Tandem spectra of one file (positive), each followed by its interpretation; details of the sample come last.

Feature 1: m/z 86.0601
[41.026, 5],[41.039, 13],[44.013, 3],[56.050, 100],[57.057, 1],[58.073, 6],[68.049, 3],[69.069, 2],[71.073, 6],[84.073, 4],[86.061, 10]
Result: Likely formula C4H7NO ([M+H]+, ion C4H8NO+).
Fragment ions: 41.039 C3H5+ loss of CH3NO; 56.050 C3H6N+ loss of CH2O; 86.061 C4H8NO+ precursor

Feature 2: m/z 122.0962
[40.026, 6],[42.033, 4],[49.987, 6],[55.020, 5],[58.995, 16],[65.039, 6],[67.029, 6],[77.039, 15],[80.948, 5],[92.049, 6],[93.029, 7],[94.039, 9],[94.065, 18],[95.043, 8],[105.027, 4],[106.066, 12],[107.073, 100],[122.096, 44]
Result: Likely formula C8H11N ([M+H]+, ion C8H12N+).
Chance of each structure for C8H11N [M+H]+: 0.15 5-Ethyl-2-methylpyridine, CCc1ccc(C)nc1; 0.06 N,3-dimethylaniline, CNc1cccc(C)c1; 0.06 2,4,6-Trimethylpyridine, Cc1cc(C)nc(C)c1; 0.05 2,4-Dimethylaniline, Cc1ccc(N)c(C)c1; 0.68 other
Fragment ions: 65.039 C5H5+ loss of C3H7N; 77.039 C6H5+ loss of C2H7N; 92.049 C6H6N+ loss of C2H6; 94.065 C6H8N+ loss of C2H4; 107.073 C7H9N+•; 122.096 C8H12N+ precursor

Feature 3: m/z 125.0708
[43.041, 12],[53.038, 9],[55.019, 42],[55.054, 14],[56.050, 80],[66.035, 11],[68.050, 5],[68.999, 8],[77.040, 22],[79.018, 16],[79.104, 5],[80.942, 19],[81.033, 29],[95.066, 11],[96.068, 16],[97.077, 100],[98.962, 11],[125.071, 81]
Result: Likely formula C6H8N2O ([M+H]+, ion C6H9N2O+).
Chance of each structure for C6H8N2O [M+H]+: 0.10 3,5-dimethyl-1H-pyridazin-6-one, Cc1cc(C)c(=O)[nH]n1; 0.04 2-hydroxy-3,6-dimethylpyrazine, Cc1cnc(C)c(=O)[nH]1; 0.03 1,3-Dimethyl-1H-pyrazole-4-carbaldehyde, Cc1nn(C)cc1C=O; 0.83 other
Fragment ions: 53.038 C4H5+ loss of C2H4N2O; 55.054 C4H7+ loss of C2H2N2O; 56.050 C3H6N+ loss of C3H3NO; 68.050 C4H6N+ loss of C2H3NO; 79.018 C5H3O+ loss of CH6N2; 81.033 C5H5O+ loss of CH4N2; 97.077 C5H9N2+ loss of CO; 125.071 C6H9N2O+ precursor

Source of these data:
Organism: Homo sapiens
Instrument: 6545 Q-TOF LC/MS
Title: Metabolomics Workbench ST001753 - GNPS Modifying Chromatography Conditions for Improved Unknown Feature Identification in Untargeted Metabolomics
Keywords: GNPS
